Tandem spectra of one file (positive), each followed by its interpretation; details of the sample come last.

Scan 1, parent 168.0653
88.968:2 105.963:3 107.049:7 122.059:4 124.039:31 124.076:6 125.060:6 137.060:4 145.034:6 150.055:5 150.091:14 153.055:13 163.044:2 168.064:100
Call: Ion formula C8H10NO3+; adduct and structure open. May be an in-source fragment. Confidence 0.99. Elutes at 0.5 min.
Peaks: 107.049 = C7H7O+ (CH3NO2 lost); 122.059 = C7H8NO+ (CH2O2 lost); 124.039 = C6H6NO2+ (C2H4O lost); 124.076 = C7H10NO+ (CO2 lost); 125.060 = C7H9O2+ (HNCO lost); 150.055 = C8H8NO2+ (H2O lost); 168.064 = C8H10NO3+ precursor

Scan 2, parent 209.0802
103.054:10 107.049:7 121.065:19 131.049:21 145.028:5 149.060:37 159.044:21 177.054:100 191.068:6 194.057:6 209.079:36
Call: Ion formula C11H13O4+; adduct and structure open. Confidence 1.00. Elutes at 0.5 min.
Peaks: 103.054 = C8H7+ (C3H6O4 lost); 107.049 = C7H7O+ (C4H6O3 lost); 121.065 = C8H9O+ (C3H4O3 lost); 131.049 = C9H7O+ (C2H6O3 lost); 145.028 = C9H5O2+ (C2H8O2 lost); 149.060 = C9H9O2+ (C2H4O2 lost); 159.044 = C10H7O2+ (CH6O2 lost); 177.054 = C10H9O3+ (CH4O lost); 209.079 = C11H13O4+ precursor

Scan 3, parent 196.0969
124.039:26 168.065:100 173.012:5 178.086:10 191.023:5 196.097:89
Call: Ion formula C10H14NO3+; adduct and structure open. Confidence 1.00. Elutes at 0.5 min.
Peaks: 124.039 = C6H6NO2+ (C4H8O lost); 168.065 = C8H10NO3+ (C2H4 lost); 178.086 = C10H12NO2+ (H2O lost); 196.097 = C10H14NO3+ precursor

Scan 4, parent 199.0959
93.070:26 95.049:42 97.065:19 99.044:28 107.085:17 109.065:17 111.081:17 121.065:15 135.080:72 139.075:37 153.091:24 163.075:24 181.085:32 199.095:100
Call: No annotation. Elutes at 0.6 min.

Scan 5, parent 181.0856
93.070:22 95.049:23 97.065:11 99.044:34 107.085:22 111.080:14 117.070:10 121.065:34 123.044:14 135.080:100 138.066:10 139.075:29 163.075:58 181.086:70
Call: Level 3: related to the [M+H-H2O]+ ion of 3,4-dihydroxyphenylglycol, OCC(O)c1ccc(O)c(O)c1, with +C2H4 (+28.0313 Da). 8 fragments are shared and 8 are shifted. Ion formula C10H13O3+. The link is tentative. May be an in-source fragment of scan 4. Elutes at 0.6 min.
Peaks: 93.070 = C7H9+ (C3H4O3 lost); 95.049 = C6H7O+ (C4H6O2 lost); 97.065 = C6H9O+ (C4H4O2 lost); 107.085 = C8H11+ (C2H2O3 lost); 111.080 = C7H11O+ (C3H2O2 lost); 121.065 = C8H9O+ (C2H4O2 lost); 123.044 = C7H7O2+ (C3H6O lost); 135.080 = C9H11O+ (CH2O2 lost); 139.075 = C8H11O2+ (C2H2O lost); 163.075 = C10H11O2+ (H2O lost); 181.086 = C10H13O3+ precursor

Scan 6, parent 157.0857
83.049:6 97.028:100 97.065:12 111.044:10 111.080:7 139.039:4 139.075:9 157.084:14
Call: Ion formula C8H13O3+; adduct and structure open. Confidence 1.00. Elutes at 0.6 min.
Peaks: 83.049 = C5H7O+ (C3H6O2 lost); 97.028 = C5H5O2+ (C3H8O lost); 97.065 = C6H9O+ (C2H4O2 lost); 111.044 = C6H7O2+ (C2H6O lost); 111.080 = C7H11O+ (CH2O2 lost); 139.075 = C8H11O2+ (H2O lost); 157.084 = C8H13O3+ precursor

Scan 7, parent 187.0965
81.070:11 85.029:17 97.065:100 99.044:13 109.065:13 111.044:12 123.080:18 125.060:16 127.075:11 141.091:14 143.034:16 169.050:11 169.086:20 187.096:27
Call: Ion formula C9H15O4+; adduct and structure open. Confidence 1.00. Elutes at 0.6 min.
Peaks: 81.070 = C6H9+ (C3H6O4 lost); 85.029 = C4H5O2+ (C5H10O2 lost); 97.065 = C6H9O+ (C3H6O3 lost); 99.044 = C5H7O2+ (C4H8O2 lost); 109.065 = C7H9O+ (C2H6O3 lost); 111.044 = C6H7O2+ (C3H8O2 lost); 123.080 = C8H11O+ (CH2O2 + H2O lost); 125.060 = C7H9O2+ (C2H6O2 lost); 127.075 = C7H11O2+ (C2H4O2 lost); 141.091 = C8H13O2+ (CH2O2 lost); 143.034 = C6H7O4+ (C3H8 lost); 169.086 = C9H13O3+ (H2O lost); 187.096 = C9H15O4+ precursor

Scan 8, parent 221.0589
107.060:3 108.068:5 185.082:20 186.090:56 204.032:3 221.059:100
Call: Ion formula C10H10ClN4+; adduct and structure open. Confidence 1.00. Elutes at 0.7 min.
Peaks: 107.060 = C6H7N2+ (C4H3ClN2 lost); 185.082 = C10H9N4+ (HCl lost); 186.090 = C10H10N4+•; 204.032 = C10H7ClN3+ (NH3 lost); 221.059 = C10H10ClN4+ precursor

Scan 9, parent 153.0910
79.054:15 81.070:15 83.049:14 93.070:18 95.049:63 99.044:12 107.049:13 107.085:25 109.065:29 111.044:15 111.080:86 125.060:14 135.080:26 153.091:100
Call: Ion formula C9H13O2+; adduct and structure open. Confidence 1.00. Elutes at 0.7 min.
Peaks: 79.054 = C6H7+ (C3H6O2 lost); 81.070 = C6H9+ (C3H4O2 lost); 83.049 = C5H7O+ (C4H6O lost); 93.070 = C7H9+ (C2H4O2 lost); 95.049 = C6H7O+ (C3H6O lost); 99.044 = C5H7O2+ (C4H6 lost); 107.049 = C7H7O+ (C2H6O lost); 107.085 = C8H11+ (CH2O2 lost); 109.065 = C7H9O+ (C2H4O lost); 111.044 = C6H7O2+ (C3H6 lost); 111.080 = C7H11O+ (C2H2O lost); 125.060 = C7H9O2+ (C2H4 lost); 135.080 = C9H11O+ (H2O lost); 153.091 = C9H13O2+ precursor

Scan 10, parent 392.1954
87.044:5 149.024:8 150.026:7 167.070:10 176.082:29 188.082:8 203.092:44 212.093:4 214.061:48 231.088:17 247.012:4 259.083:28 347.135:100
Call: Not annotated. Elutes at 0.7 min.

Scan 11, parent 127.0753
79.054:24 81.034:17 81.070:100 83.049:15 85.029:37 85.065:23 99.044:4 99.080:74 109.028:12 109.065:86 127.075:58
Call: Ion formula C7H11O2+; adduct and structure open. Confidence 1.00. Elutes at 0.7 min.
Peaks: 79.054 = C6H7+ (CH4O2 lost); 81.034 = C5H5O+ (C2H6O lost); 81.070 = C6H9+ (CH2O2 lost); 83.049 = C5H7O+ (C2H4O lost); 85.029 = C4H5O2+ (C3H6 lost); 85.065 = C5H9O+ (C2H2O lost); 99.044 = C5H7O2+ (C2H4 lost); 99.080 = C6H11O+ (CO lost); 109.065 = C7H9O+ (H2O lost); 127.075 = C7H11O2+ precursor

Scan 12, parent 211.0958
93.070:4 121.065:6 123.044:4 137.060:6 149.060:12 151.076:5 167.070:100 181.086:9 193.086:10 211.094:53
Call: Not annotated. Elutes at 0.7 min.

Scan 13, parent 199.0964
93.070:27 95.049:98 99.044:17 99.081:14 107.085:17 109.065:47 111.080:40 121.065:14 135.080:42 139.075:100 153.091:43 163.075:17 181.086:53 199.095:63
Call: C10H15O4+; most likely C10H14O4 as [M+H]+. No structure assigned. Confidence 0.87. Elutes at 0.8 min.
Peaks: 93.070 = C7H9+ (C3H6O4 lost); 95.049 = C6H7O+ (C4H8O3 lost); 99.044 = C5H7O2+ (C5H8O2 lost); 99.081 = C6H11O+ (C4H4O3 lost); 107.085 = C8H11+ (C2H4O4 lost); 109.065 = C7H9O+ (C3H6O3 lost); 111.080 = C7H11O+ (C3H4O3 lost); 121.065 = C8H9O+ (C2H6O3 lost); 135.080 = C9H11O+ (CH2O2 + H2O lost); 139.075 = C8H11O2+ (C2H4O2 lost); 153.091 = C9H13O2+ (CH2O2 lost); 163.075 = C10H11O2+ (2 H2O lost); 181.086 = C10H13O3+ (H2O lost); 199.095 = C10H15O4+ precursor

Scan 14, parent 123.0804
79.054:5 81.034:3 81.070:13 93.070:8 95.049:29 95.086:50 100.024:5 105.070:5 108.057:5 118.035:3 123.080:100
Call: Ion formula C8H11O+; adduct and structure open. Confidence 1.00. Elutes at 0.8 min.
Peaks: 79.054 = C6H7+ (C2H4O lost); 81.034 = C5H5O+ (C3H6 lost); 81.070 = C6H9+ (C2H2O lost); 93.070 = C7H9+ (CH2O lost); 95.049 = C6H7O+ (C2H4 lost); 95.086 = C7H11+ (CO lost); 105.070 = C8H9+ (H2O lost); 123.080 = C8H11O+ precursor

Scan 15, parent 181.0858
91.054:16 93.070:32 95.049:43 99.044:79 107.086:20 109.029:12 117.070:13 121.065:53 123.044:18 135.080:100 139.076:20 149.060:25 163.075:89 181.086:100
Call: Ion formula C10H13O3+; adduct and structure open. Confidence 1.00. Elutes at 0.8 min.
Peaks: 91.054 = C7H7+ (C3H6O3 lost); 93.070 = C7H9+ (C3H4O3 lost); 95.049 = C6H7O+ (C4H6O2 lost); 99.044 = C5H7O2+ (C5H6O lost); 107.086 = C8H11+ (C2H2O3 lost); 109.029 = C6H5O2+ (C4H8O lost); 117.070 = C9H9+ (CH2O2 + H2O lost); 121.065 = C8H9O+ (C2H4O2 lost); 123.044 = C7H7O2+ (C3H6O lost); 135.080 = C9H11O+ (CH2O2 lost); 139.076 = C8H11O2+ (C2H2O lost); 149.060 = C9H9O2+ (CH4O lost); 163.075 = C10H11O2+ (H2O lost); 181.086 = C10H13O3+ precursor

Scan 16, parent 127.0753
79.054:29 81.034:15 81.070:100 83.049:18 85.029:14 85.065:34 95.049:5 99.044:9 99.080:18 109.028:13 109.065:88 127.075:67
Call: Ion formula C7H11O2+; adduct and structure open. Confidence 1.00. Elutes at 0.8 min.
Peaks: 79.054 = C6H7+ (CH4O2 lost); 81.034 = C5H5O+ (C2H6O lost); 81.070 = C6H9+ (CH2O2 lost); 83.049 = C5H7O+ (C2H4O lost); 85.029 = C4H5O2+ (C3H6 lost); 85.065 = C5H9O+ (C2H2O lost); 95.049 = C6H7O+ (CH4O lost); 99.044 = C5H7O2+ (C2H4 lost); 99.080 = C6H11O+ (CO lost); 109.065 = C7H9O+ (H2O lost); 127.075 = C7H11O2+ precursor

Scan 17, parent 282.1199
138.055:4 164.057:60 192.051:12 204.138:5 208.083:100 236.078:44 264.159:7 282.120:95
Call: C11H16N5O4+; most likely C11H15N5O4 as [M+H]+. No structure assigned. Likely class: Imidazopyrimidines. Confidence 0.94. Elutes at 0.8 min.
Peaks: 138.055 = C7H8NO2+ (C4H8N4O2 lost); 164.057 = C6H6N5O+ (C5H10O3 lost); 192.051 = C7H6N5O2+ (C4H10O2 lost); 208.083 = C8H10N5O2+ (C3H6O2 lost); 236.078 = C9H10N5O3+ (C2H6O lost); 282.120 = C11H16N5O4+ precursor

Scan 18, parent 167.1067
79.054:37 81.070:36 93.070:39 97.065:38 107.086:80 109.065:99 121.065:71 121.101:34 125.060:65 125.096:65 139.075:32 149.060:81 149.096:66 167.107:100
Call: Ion formula C10H15O2+; adduct and structure open. Confidence 1.00. Elutes at 0.9 min.
Peaks: 79.054 = C6H7+ (C4H8O2 lost); 81.070 = C6H9+ (C4H6O2 lost); 93.070 = C7H9+ (C3H6O2 lost); 97.065 = C6H9O+ (C4H6O lost); 107.086 = C8H11+ (C2H4O2 lost); 109.065 = C7H9O+ (C3H6O lost); 121.065 = C8H9O+ (C2H6O lost); 121.101 = C9H13+ (CH2O2 lost); 125.060 = C7H9O2+ (C3H6 lost); 125.096 = C8H13O+ (C2H2O lost); 139.075 = C8H11O2+ (C2H4 lost); 149.096 = C10H13O+ (H2O lost); 167.107 = C10H15O2+ precursor

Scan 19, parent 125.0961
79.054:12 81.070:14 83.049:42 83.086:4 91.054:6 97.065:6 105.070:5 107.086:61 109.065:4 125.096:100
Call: Ion formula C8H13O+; adduct and structure open. Likely class: Organooxygen compounds. Confidence 1.00. Elutes at 0.9 min.
Peaks: 79.054 = C6H7+ (C2H6O lost); 81.070 = C6H9+ (C2H4O lost); 83.049 = C5H7O+ (C3H6 lost); 83.086 = C6H11+ (C2H2O lost); 91.054 = C7H7+ (CH6O lost); 97.065 = C6H9O+ (C2H4 lost); 107.086 = C8H11+ (H2O lost); 109.065 = C7H9O+ (CH4 lost); 125.096 = C8H13O+ precursor

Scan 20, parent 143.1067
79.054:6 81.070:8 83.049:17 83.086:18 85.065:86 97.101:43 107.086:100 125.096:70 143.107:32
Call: C8H15O2+; most likely C8H14O2 as [M+H]+. No structure assigned. Confidence 0.80. Elutes at 0.9 min.
Peaks: 79.054 = C6H7+ (C2H8O2 lost); 81.070 = C6H9+ (C2H6O2 lost); 83.049 = C5H7O+ (C3H8O lost); 83.086 = C6H11+ (C2H4O2 lost); 85.065 = C5H9O+ (C3H6O lost); 97.101 = C7H13+ (CH2O2 lost); 107.086 = C8H11+ (2 H2O lost); 125.096 = C8H13O+ (H2O lost); 143.107 = C8H15O2+ precursor

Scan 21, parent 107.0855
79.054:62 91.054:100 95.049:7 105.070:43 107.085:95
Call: Ion formula C8H11+; adduct and structure open. Confidence 1.00. Elutes at 0.9 min.
Peaks: 79.054 = C6H7+ (C2H4 lost); 91.054 = C7H7+ (CH4 lost); 107.085 = C8H11+ precursor
Ranked candidates for C8H12O [M+H-H2O]+: 7% 2,5-dimethylcyclohexa-2,4-dien-1-ol, CC1=CC=C(C)C(O)C1; 6% 1,5-dimethylcyclohexa-2,4-dien-1-ol, CC1=CC=CC(C)(O)C1; 5% 1,4-dimethylcyclohexa-2,4-dien-1-ol, CC1=CCC(C)(O)C=C1; 82% none of these

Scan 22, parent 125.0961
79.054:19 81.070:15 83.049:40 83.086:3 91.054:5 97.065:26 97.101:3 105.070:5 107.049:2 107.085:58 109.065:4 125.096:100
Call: Ion formula C8H13O+; adduct and structure open. Likely class: Organooxygen compounds. Confidence 1.00. Elutes at 1.0 min.
Peaks: 79.054 = C6H7+ (C2H6O lost); 81.070 = C6H9+ (C2H4O lost); 83.049 = C5H7O+ (C3H6 lost); 83.086 = C6H11+ (C2H2O lost); 91.054 = C7H7+ (CH6O lost); 97.065 = C6H9O+ (C2H4 lost); 97.101 = C7H13+ (CO lost); 107.085 = C8H11+ (H2O lost); 109.065 = C7H9O+ (CH4 lost); 125.096 = C8H13O+ precursor

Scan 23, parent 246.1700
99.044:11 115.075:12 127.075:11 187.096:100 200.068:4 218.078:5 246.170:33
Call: Best ion formula, uncertain: C12H24NO4+. Likely class: Organonitrogen compounds. Confidence 0.90. Elutes at 1.0 min.
Peaks: 99.044 = C5H7O2+ (C7H17NO2 lost); 115.075 = C6H11O2+ (C6H13NO2 lost); 127.075 = C7H11O2+ (C5H13NO2 lost); 187.096 = C9H15O4+ (C3H9N lost); 246.170 = C12H24NO4+ precursor

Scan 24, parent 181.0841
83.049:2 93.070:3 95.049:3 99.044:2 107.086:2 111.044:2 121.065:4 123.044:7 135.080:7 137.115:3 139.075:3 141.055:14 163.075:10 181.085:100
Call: Ion formula C10H13O3+; adduct and structure open. Confidence 0.91. Elutes at 1.0 min.
Peaks: 83.049 = C5H7O+ (C5H6O2 lost); 93.070 = C7H9+ (C3H4O3 lost); 95.049 = C6H7O+ (C4H6O2 lost); 99.044 = C5H7O2+ (C5H6O lost); 107.086 = C8H11+ (C2H2O3 lost); 111.044 = C6H7O2+ (C4H6O lost); 121.065 = C8H9O+ (C2H4O2 lost); 123.044 = C7H7O2+ (C3H6O lost); 135.080 = C9H11O+ (CH2O2 lost); 139.075 = C8H11O2+ (C2H2O lost); 141.055 = C7H9O3+ (C3H4 lost); 163.075 = C10H11O2+ (H2O lost); 181.085 = C10H13O3+ precursor

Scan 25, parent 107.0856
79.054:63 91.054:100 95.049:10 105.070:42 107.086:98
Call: Ion formula C8H11+; adduct and structure open. Confidence 1.00. Elutes at 1.0 min.
Peaks: 79.054 = C6H7+ (C2H4 lost); 91.054 = C7H7+ (CH4 lost); 107.086 = C8H11+ precursor

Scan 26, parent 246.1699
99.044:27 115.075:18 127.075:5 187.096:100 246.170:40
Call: Best ion formula, uncertain: C12H24NO4+. Likely class: Organonitrogen compounds. Confidence 0.90. Elutes at 1.1 min.
Peaks: 99.044 = C5H7O2+ (C7H17NO2 lost); 115.075 = C6H11O2+ (C6H13NO2 lost); 127.075 = C7H11O2+ (C5H13NO2 lost); 187.096 = C9H15O4+ (C3H9N lost); 246.170 = C12H24NO4+ precursor

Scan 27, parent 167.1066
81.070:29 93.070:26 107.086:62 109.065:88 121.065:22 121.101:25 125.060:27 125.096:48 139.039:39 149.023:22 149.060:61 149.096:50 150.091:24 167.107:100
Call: Ion formula C10H15O2+; adduct and structure open. Confidence 1.00. Elutes at 1.1 min.
Peaks: 81.070 = C6H9+ (C4H6O2 lost); 93.070 = C7H9+ (C3H6O2 lost); 107.086 = C8H11+ (C2H4O2 lost); 109.065 = C7H9O+ (C3H6O lost); 121.065 = C8H9O+ (C2H6O lost); 121.101 = C9H13+ (CH2O2 lost); 125.060 = C7H9O2+ (C3H6 lost); 125.096 = C8H13O+ (C2H2O lost); 149.096 = C10H13O+ (H2O lost); 167.107 = C10H15O2+ precursor

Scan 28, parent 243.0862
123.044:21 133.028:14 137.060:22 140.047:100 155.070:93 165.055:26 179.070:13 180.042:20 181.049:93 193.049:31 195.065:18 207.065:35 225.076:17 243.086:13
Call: C11H15O6+; most likely C11H14O6 as [M+H]+. No structure assigned. Likely class: Organooxygen compounds. Confidence 1.00. Elutes at 1.1 min.
Peaks: 123.044 = C7H7O2+ (C4H8O4 lost); 133.028 = C8H5O2+ (C3H10O4 lost); 137.060 = C8H9O2+ (C3H6O4 lost); 140.047 = C7H8O3+•; 155.070 = C8H11O3+ (C3H4O3 lost); 165.055 = C9H9O3+ (C2H6O3 lost); 179.070 = C10H11O3+ (CH2O2 + H2O lost); 180.042 = C9H8O4+•; 181.049 = C9H9O4+ (C2H6O2 lost); 193.049 = C10H9O4+ (CH6O2 lost); 195.065 = C10H11O4+ (CH4O2 lost); 207.065 = C11H11O4+ (2 H2O lost); 225.076 = C11H13O5+ (H2O lost); 243.086 = C11H15O6+ precursor
Ranked candidates for C11H14O6 [M+H]+: 48% 2,3-dihydroxy-1-(4-hydroxy-3,5-dimethoxyphenyl)propan-1-one, COc1cc(C(=O)C(O)CO)cc(OC)c1O; 4% methyl 2-hydroxy-2-(4-hydroxy-3,5-dimethoxyphenyl)acetate, COC(=O)C(O)c1cc(OC)c(O)c(OC)c1; 48% none of these

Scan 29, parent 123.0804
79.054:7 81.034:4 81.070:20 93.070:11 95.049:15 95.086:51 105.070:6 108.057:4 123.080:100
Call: Ion formula C8H11O+; adduct and structure open. Confidence 1.00. Elutes at 1.1 min.
Peaks: 79.054 = C6H7+ (C2H4O lost); 81.034 = C5H5O+ (C3H6 lost); 81.070 = C6H9+ (C2H2O lost); 93.070 = C7H9+ (CH2O lost); 95.049 = C6H7O+ (C2H4 lost); 95.086 = C7H11+ (CO lost); 105.070 = C8H9+ (H2O lost); 123.080 = C8H11O+ precursor

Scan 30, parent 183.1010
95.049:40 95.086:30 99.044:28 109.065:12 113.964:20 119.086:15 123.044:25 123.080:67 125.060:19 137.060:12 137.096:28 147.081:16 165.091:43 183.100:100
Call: Ion formula C10H15O3+; adduct and structure open. Confidence 1.00. Elutes at 1.1 min.
Peaks: 95.049 = C6H7O+ (C4H8O2 lost); 95.086 = C7H11+ (C3H4O3 lost); 99.044 = C5H7O2+ (C5H8O lost); 109.065 = C7H9O+ (C3H6O2 lost); 119.086 = C9H11+ (CH2O2 + H2O lost); 123.044 = C7H7O2+ (C3H8O lost); 123.080 = C8H11O+ (C2H4O2 lost); 125.060 = C7H9O2+ (C3H6O lost); 137.060 = C8H9O2+ (C2H6O lost); 137.096 = C9H13O+ (CH2O2 lost); 147.081 = C10H11O+ (2 H2O lost); 165.091 = C10H13O2+ (H2O lost); 183.100 = C10H15O3+ precursor

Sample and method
Study organism: Homo sapiens
Instrument: Q Exactive
Study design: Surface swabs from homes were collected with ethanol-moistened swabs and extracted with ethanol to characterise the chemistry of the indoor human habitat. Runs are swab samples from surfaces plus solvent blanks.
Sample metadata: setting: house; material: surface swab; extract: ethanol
Dataset: Homechem LCMS data
